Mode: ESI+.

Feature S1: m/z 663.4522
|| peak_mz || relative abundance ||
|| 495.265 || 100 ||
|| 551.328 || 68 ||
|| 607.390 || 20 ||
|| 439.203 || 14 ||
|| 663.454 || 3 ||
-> [M+H]+, C42H63O4P, CC(C)(C)c1ccc(OP(=O)(Oc2ccc(C(C)(C)C)cc2C(C)(C)C)Oc2ccc(C(C)(C)C)cc2C(C)(C)C)c(C(C)(C)C)c1, Tris(2,4-di-tert-butylphenyl)phosphate [level 2]. Class: Organic phosphoric acids and derivatives. Observed at 81.3 min.
Fragment ions: 663.454 = C42H64O4P+ (precursor); 607.390 = C38H56O4P+ (C4H8 lost); 551.328 = C34H48O4P+; 495.265 = C30H40O4P+; 439.203 = C26H32O4P+

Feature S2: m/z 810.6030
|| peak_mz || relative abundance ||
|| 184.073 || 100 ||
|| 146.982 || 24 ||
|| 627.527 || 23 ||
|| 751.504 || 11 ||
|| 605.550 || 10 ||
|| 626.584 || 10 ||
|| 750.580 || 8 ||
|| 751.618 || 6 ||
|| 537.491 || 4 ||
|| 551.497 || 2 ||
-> Ion C46H85NO8P+, likely [M+H]+ of C46H84NO8P; structure open. Likely class: Glycerophospholipids. Observed at 82.9 min.
Fragment ions: 750.580 = C44H81NO6P+ (C2H4O2 lost); 605.550 = C39H73O4+; 184.073 = C5H15NO4P+

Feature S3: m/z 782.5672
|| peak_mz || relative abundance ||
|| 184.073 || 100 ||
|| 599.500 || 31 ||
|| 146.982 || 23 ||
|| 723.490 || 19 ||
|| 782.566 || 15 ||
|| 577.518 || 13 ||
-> The ion is C42H82NNaO8P+. Likely class: Glycerophospholipids. Observed at 83.3 min.
Fragment ions: 782.566 = C42H82NNaO8P+ (precursor); 723.490 = C39H73NaO8P+ (C3H9N lost); 599.500 = C37H68NaO4+; 146.982 = C2H5NaO4P+

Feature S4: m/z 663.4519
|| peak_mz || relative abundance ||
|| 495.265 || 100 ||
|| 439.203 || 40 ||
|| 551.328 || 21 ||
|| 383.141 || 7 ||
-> Tris(2,4-di-tert-butylphenyl)phosphate, C42H63O4P, [M+H]+, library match (level 2). SMILES CC(C)(C)c1ccc(OP(=O)(Oc2ccc(C(C)(C)C)cc2C(C)(C)C)Oc2ccc(C(C)(C)C)cc2C(C)(C)C)c(C(C)(C)C)c1. Compound class: Organic acids and derivatives > Organic phosphoric acids and derivatives. Observed at 83.5 min.
Fragment ions: 551.328 = C34H48O4P+; 495.265 = C30H40O4P+; 439.203 = C26H32O4P+; 383.141 = C22H24O4P+

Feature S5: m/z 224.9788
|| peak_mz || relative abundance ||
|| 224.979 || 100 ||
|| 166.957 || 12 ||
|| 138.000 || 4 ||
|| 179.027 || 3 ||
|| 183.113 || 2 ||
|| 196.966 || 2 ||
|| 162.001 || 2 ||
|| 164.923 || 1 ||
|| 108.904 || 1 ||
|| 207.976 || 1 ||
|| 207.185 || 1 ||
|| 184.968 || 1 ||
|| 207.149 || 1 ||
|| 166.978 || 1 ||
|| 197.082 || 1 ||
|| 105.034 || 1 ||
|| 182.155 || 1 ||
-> No annotation. Observed at 84.1 min.

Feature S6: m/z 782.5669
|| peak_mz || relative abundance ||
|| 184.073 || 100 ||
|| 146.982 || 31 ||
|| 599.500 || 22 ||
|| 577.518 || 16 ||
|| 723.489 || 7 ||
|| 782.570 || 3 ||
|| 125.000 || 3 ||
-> The ion is C42H82NNaO8P+. Likely class: Glycerophospholipids. Observed at 84.3 min.
Fragment ions: 782.570 = C42H82NNaO8P+ (precursor); 599.500 = C37H68NaO4+; 146.982 = C2H5NaO4P+

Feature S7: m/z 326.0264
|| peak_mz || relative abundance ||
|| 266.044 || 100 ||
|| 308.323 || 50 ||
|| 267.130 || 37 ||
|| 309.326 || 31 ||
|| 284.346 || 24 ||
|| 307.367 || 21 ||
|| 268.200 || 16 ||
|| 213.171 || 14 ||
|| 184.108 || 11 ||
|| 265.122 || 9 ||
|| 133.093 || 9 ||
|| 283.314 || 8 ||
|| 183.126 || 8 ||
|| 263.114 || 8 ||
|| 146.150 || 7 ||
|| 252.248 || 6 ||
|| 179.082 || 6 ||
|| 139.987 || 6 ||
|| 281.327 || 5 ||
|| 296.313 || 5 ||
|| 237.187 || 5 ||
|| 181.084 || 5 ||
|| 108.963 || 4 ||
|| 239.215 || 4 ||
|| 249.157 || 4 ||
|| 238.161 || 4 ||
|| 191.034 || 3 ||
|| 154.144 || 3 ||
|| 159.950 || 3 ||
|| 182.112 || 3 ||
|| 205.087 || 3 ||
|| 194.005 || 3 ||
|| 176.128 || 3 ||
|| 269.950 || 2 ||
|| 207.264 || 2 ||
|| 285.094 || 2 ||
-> Not annotated. Observed at 85.4 min.

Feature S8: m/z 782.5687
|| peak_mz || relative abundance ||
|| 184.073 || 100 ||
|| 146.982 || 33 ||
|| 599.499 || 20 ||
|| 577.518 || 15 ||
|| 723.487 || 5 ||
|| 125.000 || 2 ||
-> The ion is C42H82NNaO8P+. Likely class: Glycerophospholipids. Observed at 85.4 min.
Fragment ions: 599.499 = C37H68NaO4+; 146.982 = C2H5NaO4P+

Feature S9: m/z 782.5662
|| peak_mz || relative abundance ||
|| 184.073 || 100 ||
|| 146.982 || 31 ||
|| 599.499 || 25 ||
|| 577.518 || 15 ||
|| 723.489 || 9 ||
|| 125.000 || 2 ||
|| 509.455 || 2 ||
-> The ion is C42H82NNaO8P+. Likely class: Glycerophospholipids. Observed at 87.5 min.
Fragment ions: 599.499 = C37H68NaO4+; 146.982 = C2H5NaO4P+

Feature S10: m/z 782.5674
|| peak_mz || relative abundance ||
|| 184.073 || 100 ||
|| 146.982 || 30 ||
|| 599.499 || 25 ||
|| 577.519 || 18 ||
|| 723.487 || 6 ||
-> The ion is C42H82NNaO8P+. Likely class: Glycerophospholipids. Observed at 88.5 min.
Fragment ions: 599.499 = C37H68NaO4+; 146.982 = C2H5NaO4P+

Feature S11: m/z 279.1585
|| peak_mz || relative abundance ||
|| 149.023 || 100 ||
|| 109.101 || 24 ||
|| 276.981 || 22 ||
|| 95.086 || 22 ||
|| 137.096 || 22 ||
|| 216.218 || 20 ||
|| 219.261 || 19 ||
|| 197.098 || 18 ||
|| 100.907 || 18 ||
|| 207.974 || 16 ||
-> Ion C16H23O4+, likely [M+H]+ of C16H22O4; structure open. Likely class: Benzene and substituted derivatives. Observed at 88.9 min.
Fragment ions: 149.023 = C8H5O3+; 137.096 = C9H13O+; 109.101 = C8H13+; 95.086 = C7H11+
Structure candidates for C16H22O4 [M+H]+, most likely first: 0.30 Dibutyl phthalate, CCCCOC(=O)c1ccccc1C(=O)OCCCC; 0.03 Diisobutyl phthalate, CC(C)COC(=O)c1ccccc1C(=O)OCC(C)C; 0.67 not listed

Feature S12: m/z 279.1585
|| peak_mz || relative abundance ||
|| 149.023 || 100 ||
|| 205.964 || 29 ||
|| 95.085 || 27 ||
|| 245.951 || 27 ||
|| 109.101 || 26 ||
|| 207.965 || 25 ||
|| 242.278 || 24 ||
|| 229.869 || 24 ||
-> Ion C16H23O4+, likely [M+H]+ of C16H22O4; structure open. Likely class: Benzene and substituted derivatives. Observed at 90.0 min.
Fragment ions: 149.023 = C8H5O3+; 109.101 = C8H13+; 95.085 = C7H11+
Structure candidates for C16H22O4 [M+H]+, most likely first: 0.30 Dibutyl phthalate, CCCCOC(=O)c1ccccc1C(=O)OCCCC; 0.03 Octyl hydrogen phthalate, CCCCCCCCOC(=O)c1ccccc1C(=O)O; 0.67 not listed

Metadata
Species: Papio anubis
Instrument: LTQ Orbitrap Velos (Thermo Scientific)
Material: fetal cardiac tissue
Project: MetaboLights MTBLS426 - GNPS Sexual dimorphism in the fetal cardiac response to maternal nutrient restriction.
Keywords: Papio anubis
